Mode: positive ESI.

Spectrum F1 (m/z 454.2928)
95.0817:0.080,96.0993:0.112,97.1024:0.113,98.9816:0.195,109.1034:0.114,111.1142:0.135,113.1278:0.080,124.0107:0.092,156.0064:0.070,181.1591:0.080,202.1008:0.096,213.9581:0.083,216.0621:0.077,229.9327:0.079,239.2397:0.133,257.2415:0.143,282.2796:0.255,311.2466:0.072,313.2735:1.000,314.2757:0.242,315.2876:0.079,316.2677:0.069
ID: Lipid: LPE 16:0 (C21H44NO7P, [M+H]+). RT 401 s.
Peaks: 97.1024 C7H13+; 156.0064 C2H7NO5P+; 181.1591 C12H21O+; 216.0621 C5H15NO6P+; 282.2796 C18H36NO+ (loss of C3H9O6P); 313.2735 C19H37O3+ (loss of C2H8NO4P); 315.2876 C19H39O3+ (loss of C2H6NO4P)

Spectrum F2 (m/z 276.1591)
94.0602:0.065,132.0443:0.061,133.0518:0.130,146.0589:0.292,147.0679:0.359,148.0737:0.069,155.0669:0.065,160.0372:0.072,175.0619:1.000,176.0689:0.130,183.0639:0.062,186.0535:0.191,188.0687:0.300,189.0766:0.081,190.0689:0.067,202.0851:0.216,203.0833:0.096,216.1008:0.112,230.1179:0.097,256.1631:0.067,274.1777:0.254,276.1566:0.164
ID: Likely formula C16H21NO3 ([M+H]+, ion C16H22NO3+). Likely class: Quinolines and derivatives. (p = 0.92). RT 417 s.
Peaks: 132.0443 C8H6NO+ (loss of C8H16O2); 146.0589 C9H8NO+ (loss of C7H14O2); 202.0851 C12H12NO2+ (loss of C4H10O); 216.1008 C13H14NO2+ (loss of C3H8O); 230.1179 C14H16NO2+ (loss of C2H6O); 276.1566 C16H22NO3+ precursor
Candidates for C16H21NO3 [M+H]+, with the chance of each: 3-hydroxy-2-(7-hydroxyheptyl)-1H-quinolin-4-one, OCCCCCCCc1nc2ccccc2c(O)c1O (in silico): 0.14; not listed: 0.86

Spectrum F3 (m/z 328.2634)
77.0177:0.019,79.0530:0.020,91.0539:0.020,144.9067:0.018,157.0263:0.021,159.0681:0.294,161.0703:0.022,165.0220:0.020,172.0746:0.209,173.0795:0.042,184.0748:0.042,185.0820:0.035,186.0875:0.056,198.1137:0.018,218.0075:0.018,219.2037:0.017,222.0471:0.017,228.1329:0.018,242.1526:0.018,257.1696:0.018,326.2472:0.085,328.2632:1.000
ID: Likely formula C22H33NO ([M+H]+, ion C22H34NO+). Likely class: Quinolines and derivatives. (p = 0.90). RT 469 s.
Peaks: 79.0530 C6H7+; 91.0539 C7H7+; 172.0746 C11H10NO+ (loss of C11H24); 242.1526 C16H20NO+ (loss of C6H14); 328.2632 C22H34NO+ precursor
Candidates for C22H33NO [M+H]+, with the chance of each: 2-Tridecyl-1H-quinolin-4-one, CCCCCCCCCCCCCc1cc(=O)c2ccccc2[nH]1: 0.15; not listed: 0.85

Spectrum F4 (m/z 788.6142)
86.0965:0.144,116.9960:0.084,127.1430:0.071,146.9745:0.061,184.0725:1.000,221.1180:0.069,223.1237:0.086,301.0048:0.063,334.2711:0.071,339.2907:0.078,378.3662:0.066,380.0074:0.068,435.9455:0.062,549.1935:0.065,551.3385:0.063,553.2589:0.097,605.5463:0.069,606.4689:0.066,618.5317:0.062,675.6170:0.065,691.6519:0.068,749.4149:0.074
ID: Fragments are those of a phosphatidylcholine. Mass fits PC 36:1, C44H86NO8P, as [M+H]+. RT 484 s.
Peaks: 86.0965 C5H12N+; 184.0725 C5H15NO4P+; 221.1180 C13H17O3+; 339.2907 C21H39O3+

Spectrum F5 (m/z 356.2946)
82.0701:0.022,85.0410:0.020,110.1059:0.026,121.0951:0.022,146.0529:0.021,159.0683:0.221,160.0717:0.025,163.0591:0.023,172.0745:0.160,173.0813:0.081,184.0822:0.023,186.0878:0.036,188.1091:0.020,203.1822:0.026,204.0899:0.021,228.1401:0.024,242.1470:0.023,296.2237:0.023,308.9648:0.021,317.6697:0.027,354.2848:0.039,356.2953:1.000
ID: The ion is C24H38NO+. Likely class: Quinolines and derivatives. (p = 0.94). RT 519 s.
Peaks: 172.0745 C11H10NO+ (loss of C13H28); 228.1401 C15H18NO+ (loss of C9H20); 356.2953 C24H38NO+ precursor

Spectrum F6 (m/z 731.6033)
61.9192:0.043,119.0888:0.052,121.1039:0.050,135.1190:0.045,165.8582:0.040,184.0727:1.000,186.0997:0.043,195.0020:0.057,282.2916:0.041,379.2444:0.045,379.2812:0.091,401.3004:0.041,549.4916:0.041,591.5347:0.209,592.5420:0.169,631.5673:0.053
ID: sphingomyelin; SM 36:1;O2; C41H83N2O6P; [M+H]+. Sum composition; the individual chains are not resolved. RT 519 s.
Peaks: 184.0727 C5H15NO4P+; 592.5420 C34H75NO4P+ (loss of C7H9NO2)

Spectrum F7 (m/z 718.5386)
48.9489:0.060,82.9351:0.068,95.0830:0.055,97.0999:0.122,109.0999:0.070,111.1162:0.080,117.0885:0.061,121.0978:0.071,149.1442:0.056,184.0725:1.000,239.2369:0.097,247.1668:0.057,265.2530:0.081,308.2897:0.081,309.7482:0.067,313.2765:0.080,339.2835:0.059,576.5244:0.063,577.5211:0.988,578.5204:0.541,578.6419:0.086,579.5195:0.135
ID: The ion is C39H77NO8P+. Likely class: Glycerophospholipids. (p = 1.00). RT 588 s.
Peaks: 97.0999 C7H13+; 109.0999 C8H13+; 111.1162 C8H15+; 184.0725 C5H15NO4P+; 239.2369 C16H31O+; 265.2530 C18H33O+; 577.5211 C37H69O4+ (loss of C2H8NO4P)

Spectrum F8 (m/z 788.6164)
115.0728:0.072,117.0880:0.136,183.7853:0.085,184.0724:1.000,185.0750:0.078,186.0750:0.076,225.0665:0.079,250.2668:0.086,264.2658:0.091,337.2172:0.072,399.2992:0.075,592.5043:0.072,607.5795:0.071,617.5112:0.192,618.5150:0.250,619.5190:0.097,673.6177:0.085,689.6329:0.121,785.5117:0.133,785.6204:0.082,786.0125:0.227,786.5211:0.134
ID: PC 36:1, C44H86NO8P, [M+H]+; phosphatidylcholine by its class-specific fragments. Sum composition; the individual chains are not resolved. RT 626 s.
Peaks: 184.0724 C5H15NO4P+; 225.0665 C11H14O3P+; 337.2172 C23H29O2+; 592.5043 C33H71NO5P+ (loss of C11H16O3); 607.5795 C43H75O+ (loss of CH12NO7P)

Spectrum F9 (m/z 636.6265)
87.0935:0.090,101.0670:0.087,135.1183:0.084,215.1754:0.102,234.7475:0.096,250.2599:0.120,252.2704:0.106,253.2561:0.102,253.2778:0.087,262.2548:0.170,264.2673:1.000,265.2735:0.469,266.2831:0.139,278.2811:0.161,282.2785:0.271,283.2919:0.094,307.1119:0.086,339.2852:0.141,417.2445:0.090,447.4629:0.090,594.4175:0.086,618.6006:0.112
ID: Head-group and chain ions give ceramide: Cer 18:1;O2/23:0, C41H81NO3, [M+H]+. Double-bond positions are not determined. RT 628 s.
Peaks: 252.2704 C17H34N+; 262.2548 C18H32N+; 264.2673 C18H34N+; 266.2831 C18H36N+; 282.2785 C18H36NO+

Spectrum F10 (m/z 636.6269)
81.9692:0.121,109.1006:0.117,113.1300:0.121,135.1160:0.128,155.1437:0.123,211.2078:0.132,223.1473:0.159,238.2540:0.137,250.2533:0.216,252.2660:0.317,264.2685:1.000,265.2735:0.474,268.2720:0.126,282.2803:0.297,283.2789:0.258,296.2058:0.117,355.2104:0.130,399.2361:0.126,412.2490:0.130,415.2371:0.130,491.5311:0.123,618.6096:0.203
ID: Lipid: Cer 18:1;O2/23:0 (C41H81NO3, [M+H]+). RT 651 s.
Peaks: 109.1006 C8H13+; 135.1160 C10H15+; 155.1437 C10H19O+; 238.2540 C16H32N+; 250.2533 C17H32N+; 264.2685 C18H34N+; 282.2803 C18H36NO+

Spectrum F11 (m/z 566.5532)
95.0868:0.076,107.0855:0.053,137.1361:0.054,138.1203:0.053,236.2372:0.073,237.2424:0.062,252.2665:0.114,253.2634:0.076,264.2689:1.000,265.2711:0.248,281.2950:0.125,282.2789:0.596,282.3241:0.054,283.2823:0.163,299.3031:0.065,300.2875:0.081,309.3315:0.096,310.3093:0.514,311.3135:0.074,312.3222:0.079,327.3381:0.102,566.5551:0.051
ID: Fragments are those of a ceramide. Mass fits Cer 18:1;O2/18:0, C36H71NO3, as [M+H]+. RT 659 s.
Peaks: 95.0868 C7H11+; 107.0855 C8H11+; 236.2372 C16H30N+; 252.2665 C17H34N+; 264.2689 C18H34N+; 282.2789 C18H36NO+; 300.2875 C18H38NO2+; 310.3093 C20H40NO+; 566.5551 C36H72NO3+ precursor

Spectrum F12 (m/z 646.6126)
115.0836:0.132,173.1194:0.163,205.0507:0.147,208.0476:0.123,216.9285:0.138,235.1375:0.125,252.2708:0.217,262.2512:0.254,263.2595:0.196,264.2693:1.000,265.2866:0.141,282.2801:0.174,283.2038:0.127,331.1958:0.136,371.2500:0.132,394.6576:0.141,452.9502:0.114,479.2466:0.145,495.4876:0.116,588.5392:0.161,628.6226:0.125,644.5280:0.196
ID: Cer 18:1;O2/24:2, C42H79NO3, [M+H]+; ceramide by its class-specific fragments. RT 664 s.
Peaks: 252.2708 C17H34N+; 262.2512 C18H32N+; 264.2693 C18H34N+; 282.2801 C18H36NO+; 283.2038 C20H27O+; 588.5392 C38H70NO3+ (loss of C4H10)

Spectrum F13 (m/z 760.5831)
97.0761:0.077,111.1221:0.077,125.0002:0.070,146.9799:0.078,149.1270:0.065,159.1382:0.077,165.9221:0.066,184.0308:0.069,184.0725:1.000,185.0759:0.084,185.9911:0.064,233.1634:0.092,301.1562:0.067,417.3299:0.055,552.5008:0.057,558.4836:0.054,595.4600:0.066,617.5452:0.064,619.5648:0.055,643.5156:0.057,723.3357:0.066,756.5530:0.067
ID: The ion is C42H83NO8P+. Likely class: Glycerophospholipids. (p = 0.99). RT 684 s.
Peaks: 125.0002 C2H6O4P+; 159.1382 C9H19O2+; 184.0725 C5H15NO4P+; 552.5008 C34H66NO4+; 619.5648 C40H75O4+ (loss of C2H8NO4P)

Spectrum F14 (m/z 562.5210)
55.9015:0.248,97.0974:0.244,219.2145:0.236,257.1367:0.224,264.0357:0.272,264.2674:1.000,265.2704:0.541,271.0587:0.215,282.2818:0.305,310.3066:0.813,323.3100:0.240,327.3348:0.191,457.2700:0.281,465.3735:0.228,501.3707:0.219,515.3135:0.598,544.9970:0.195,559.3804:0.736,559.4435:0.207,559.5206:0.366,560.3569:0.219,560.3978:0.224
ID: Level 3: Cer 18:1;O2/18:2 | C36H67NO3 | [M+H]+. RT 694 s.
Peaks: 264.2674 C18H34N+

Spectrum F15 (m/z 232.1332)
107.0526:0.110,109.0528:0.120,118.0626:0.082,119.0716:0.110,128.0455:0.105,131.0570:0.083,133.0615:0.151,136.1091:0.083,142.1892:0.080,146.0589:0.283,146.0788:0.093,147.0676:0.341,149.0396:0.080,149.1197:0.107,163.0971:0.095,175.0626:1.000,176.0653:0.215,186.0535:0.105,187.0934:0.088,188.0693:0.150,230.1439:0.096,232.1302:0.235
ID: Likely formula C14H17NO2 ([M+H]+, ion C14H18NO2+). (p = 0.95). RT 707 s.
Peaks: 146.0589 C9H8NO+ (loss of C5H10O); 188.0693 C11H10NO2+ (loss of C3H8)
Candidates for C14H17NO2 [M+H]+, with the chance of each: 3-hydroxy-2-pentyl-1H-quinolin-4-one, CCCCCc1nc2ccccc2c(O)c1O (in silico): 0.11; not listed: 0.89

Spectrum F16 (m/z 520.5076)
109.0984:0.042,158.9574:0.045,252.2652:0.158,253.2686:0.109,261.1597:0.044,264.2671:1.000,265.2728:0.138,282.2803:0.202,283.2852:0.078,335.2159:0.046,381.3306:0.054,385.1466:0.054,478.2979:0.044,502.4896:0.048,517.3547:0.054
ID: Lipid: Cer 18:1;O2/16:0 (C34H67NO3, [M+H-H2O]+). RT 751 s.
Peaks: 264.2671 C18H34N+; 282.2803 C18H36NO+

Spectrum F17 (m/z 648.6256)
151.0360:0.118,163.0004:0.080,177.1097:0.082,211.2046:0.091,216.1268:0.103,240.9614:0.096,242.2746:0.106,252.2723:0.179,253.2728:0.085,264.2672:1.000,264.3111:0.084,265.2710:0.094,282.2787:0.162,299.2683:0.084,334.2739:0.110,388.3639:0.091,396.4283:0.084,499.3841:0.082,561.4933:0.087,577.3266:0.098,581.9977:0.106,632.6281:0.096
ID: Fragments are those of a ceramide. Mass fits Cer 18:1;O2/24:1, C42H81NO3, as [M+H]+. RT 759 s.
Peaks: 211.2046 C14H27O+; 264.2672 C18H34N+; 282.2787 C18H36NO+; 334.2739 C21H36NO2+

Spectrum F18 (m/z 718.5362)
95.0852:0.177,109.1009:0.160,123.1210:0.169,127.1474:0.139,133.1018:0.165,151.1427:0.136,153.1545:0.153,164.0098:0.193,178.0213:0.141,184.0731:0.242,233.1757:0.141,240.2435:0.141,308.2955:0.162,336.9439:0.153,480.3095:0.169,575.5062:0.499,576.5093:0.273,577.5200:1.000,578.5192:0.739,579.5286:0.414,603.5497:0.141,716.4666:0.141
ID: The ion is C39H77NO8P+. Likely class: Glycerophospholipids. (p = 0.95). RT 789 s.
Peaks: 95.0852 C7H11+; 109.1009 C8H13+; 127.1474 C9H19+; 133.1018 C10H13+; 164.0098 C4H7NO4P+; 184.0731 C5H15NO4P+; 233.1757 C12H25O4+; 308.2955 C20H38NO+; 480.3095 C23H47NO7P+; 575.5062 C37H67O4+ (loss of C2H10NO4P); 576.5093 C33H71NO4P+ (loss of C6H6O4); 577.5200 C37H69O4+ (loss of C2H8NO4P); 603.5497 C36H76O4P+ (loss of C3HNO4)

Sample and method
Organism listed for the study: Homo sapiens
MS platform: maXis
Preparation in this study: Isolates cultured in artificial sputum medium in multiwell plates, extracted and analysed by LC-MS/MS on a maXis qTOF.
Medium: artificial sputum medium
Material: culture
Dataset: CF Strains ASM Media
Keywords: Cystic Fibrosis, isolates, pathogen
Accession: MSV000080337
